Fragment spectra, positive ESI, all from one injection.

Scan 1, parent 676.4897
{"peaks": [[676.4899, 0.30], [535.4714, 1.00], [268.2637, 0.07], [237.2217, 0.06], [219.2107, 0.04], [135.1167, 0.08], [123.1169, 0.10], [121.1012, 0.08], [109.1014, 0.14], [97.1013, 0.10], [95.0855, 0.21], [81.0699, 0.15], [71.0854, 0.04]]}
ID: Level 3: PE 31:1 | C36H70NO8P | [M+H]+. Eluted at 23.9 min.
Fragment ions: 81.0699 = C6H9+; 95.0855 = C7H11+; 97.1013 = C7H13+; 109.1014 = C8H13+; 121.1012 = C9H13+; 123.1169 = C9H15+; 135.1167 = C10H15+; 237.2217 = C16H29O+; 268.2637 = C17H34NO+; 535.4714 = C34H63O4+; 676.4899 = precursor

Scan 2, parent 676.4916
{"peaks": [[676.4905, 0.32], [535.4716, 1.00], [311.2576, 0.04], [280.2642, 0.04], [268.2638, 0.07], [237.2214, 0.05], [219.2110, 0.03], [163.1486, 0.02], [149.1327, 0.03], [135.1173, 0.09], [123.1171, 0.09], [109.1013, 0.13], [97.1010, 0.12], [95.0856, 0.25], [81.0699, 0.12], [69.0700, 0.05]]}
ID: phosphatidylethanolamine; PE 31:1; C36H70NO8P; [M+H]+. Eluted at 23.8 min.
Fragment ions: 69.0700 = C5H9+; 81.0699 = C6H9+; 95.0856 = C7H11+; 97.1010 = C7H13+; 109.1013 = C8H13+; 123.1171 = C9H15+; 135.1173 = C10H15+; 237.2214 = C16H29O+; 268.2638 = C17H34NO+; 535.4716 = C34H63O4+; 676.4905 = precursor

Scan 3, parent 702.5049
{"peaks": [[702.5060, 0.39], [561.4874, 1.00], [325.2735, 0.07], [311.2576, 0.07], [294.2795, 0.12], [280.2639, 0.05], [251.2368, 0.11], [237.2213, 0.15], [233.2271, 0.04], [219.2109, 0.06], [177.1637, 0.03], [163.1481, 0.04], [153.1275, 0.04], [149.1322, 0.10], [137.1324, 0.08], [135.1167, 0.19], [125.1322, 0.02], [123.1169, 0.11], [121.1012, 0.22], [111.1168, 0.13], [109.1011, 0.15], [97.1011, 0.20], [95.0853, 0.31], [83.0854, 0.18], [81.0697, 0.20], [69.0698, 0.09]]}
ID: Lipid: PE 33:2 (C38H72NO8P, [M+H]+). Eluted at 23.9 min.
Fragment ions: 69.0698 = C5H9+; 81.0697 = C6H9+; 83.0854 = C6H11+; 95.0853 = C7H11+; 97.1011 = C7H13+; 109.1011 = C8H13+; 111.1168 = C8H15+; 121.1012 = C9H13+; 123.1169 = C9H15+; 135.1167 = C10H15+; 137.1324 = C10H17+; 149.1322 = C11H17+; 163.1481 = C12H19+; 219.2109 = C16H27+; 233.2271 = C17H29+; 237.2213 = C16H29O+; 251.2368 = C17H31O+; 280.2639 = C18H34NO+; 294.2795 = C19H36NO+; 311.2576 = C19H35O3+; 325.2735 = C20H37O3+; 561.4874 = C36H65O4+; 702.5060 = precursor

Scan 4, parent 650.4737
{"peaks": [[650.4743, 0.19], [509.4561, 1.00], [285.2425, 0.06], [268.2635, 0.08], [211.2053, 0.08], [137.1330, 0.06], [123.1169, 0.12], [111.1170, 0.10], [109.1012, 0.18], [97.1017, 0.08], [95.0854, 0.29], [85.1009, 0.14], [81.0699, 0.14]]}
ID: Fragments are those of a phosphatidylethanolamine. Mass fits PE 29:0, C34H68NO8P, as [M+H]+. Eluted at 23.8 min.
Fragment ions: 81.0699 = C6H9+; 85.1009 = C6H13+; 95.0854 = C7H11+; 97.1017 = C7H13+; 109.1012 = C8H13+; 111.1170 = C8H15+; 123.1169 = C9H15+; 137.1330 = C10H17+; 211.2053 = C14H27O+; 268.2635 = C17H34NO+; 285.2425 = C17H33O3+; 509.4561 = C32H61O4+; 650.4743 = precursor

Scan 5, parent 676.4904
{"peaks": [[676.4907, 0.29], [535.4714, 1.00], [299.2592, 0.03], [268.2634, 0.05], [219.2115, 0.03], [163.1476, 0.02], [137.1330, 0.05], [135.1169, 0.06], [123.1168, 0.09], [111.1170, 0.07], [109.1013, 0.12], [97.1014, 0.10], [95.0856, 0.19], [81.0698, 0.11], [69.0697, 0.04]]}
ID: Fragments are those of a phosphatidylethanolamine. Mass fits PE 31:1, C36H70NO8P, as [M+H]+. Eluted at 23.9 min.
Fragment ions: 69.0697 = C5H9+; 81.0698 = C6H9+; 95.0856 = C7H11+; 97.1014 = C7H13+; 109.1013 = C8H13+; 111.1170 = C8H15+; 123.1168 = C9H15+; 135.1169 = C10H15+; 137.1330 = C10H17+; 268.2634 = C17H34NO+; 535.4714 = C34H63O4+; 676.4907 = precursor

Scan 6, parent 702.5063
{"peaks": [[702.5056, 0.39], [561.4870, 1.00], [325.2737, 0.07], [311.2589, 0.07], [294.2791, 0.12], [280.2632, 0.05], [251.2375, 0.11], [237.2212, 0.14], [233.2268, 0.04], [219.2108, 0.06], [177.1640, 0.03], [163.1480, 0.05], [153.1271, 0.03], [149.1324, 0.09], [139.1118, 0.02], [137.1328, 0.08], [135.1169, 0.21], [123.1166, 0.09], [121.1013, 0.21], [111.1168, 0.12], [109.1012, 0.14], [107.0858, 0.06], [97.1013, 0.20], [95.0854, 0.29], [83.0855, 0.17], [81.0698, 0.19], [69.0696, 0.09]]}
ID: Lipid: PE 33:2 (C38H72NO8P, [M+H]+). Eluted at 24.0 min.
Fragment ions: 69.0696 = C5H9+; 81.0698 = C6H9+; 83.0855 = C6H11+; 95.0854 = C7H11+; 97.1013 = C7H13+; 107.0858 = C8H11+; 109.1012 = C8H13+; 111.1168 = C8H15+; 121.1013 = C9H13+; 123.1166 = C9H15+; 135.1169 = C10H15+; 137.1328 = C10H17+; 149.1324 = C11H17+; 163.1480 = C12H19+; 219.2108 = C16H27+; 237.2212 = C16H29O+; 251.2375 = C17H31O+; 280.2632 = C18H34NO+; 294.2791 = C19H36NO+; 311.2589 = C19H35O3+; 325.2737 = C20H37O3+; 561.4870 = C36H65O4+; 702.5056 = precursor

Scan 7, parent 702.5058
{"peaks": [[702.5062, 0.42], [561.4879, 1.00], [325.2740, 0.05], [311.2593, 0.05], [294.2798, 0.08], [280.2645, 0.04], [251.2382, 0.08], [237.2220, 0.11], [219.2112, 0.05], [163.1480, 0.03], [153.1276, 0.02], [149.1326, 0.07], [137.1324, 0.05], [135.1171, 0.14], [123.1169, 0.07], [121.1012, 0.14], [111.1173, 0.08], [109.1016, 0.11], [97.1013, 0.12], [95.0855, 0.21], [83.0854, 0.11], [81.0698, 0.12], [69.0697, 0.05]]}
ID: PE 33:2, C38H72NO8P, [M+H]+; phosphatidylethanolamine by its class-specific fragments. Eluted at 23.9 min.
Fragment ions: 69.0697 = C5H9+; 81.0698 = C6H9+; 83.0854 = C6H11+; 95.0855 = C7H11+; 97.1013 = C7H13+; 109.1016 = C8H13+; 111.1173 = C8H15+; 121.1012 = C9H13+; 123.1169 = C9H15+; 135.1171 = C10H15+; 137.1324 = C10H17+; 149.1326 = C11H17+; 219.2112 = C16H27+; 237.2220 = C16H29O+; 294.2798 = C19H36NO+; 325.2740 = C20H37O3+; 561.4879 = C36H65O4+; 702.5062 = precursor

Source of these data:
Sample origin: Pseudoalteromonas
Mass spectrometer: impact II
Sample metadata: extract: Lyophilized; medium: broth; strain: Cnat2-18
Title: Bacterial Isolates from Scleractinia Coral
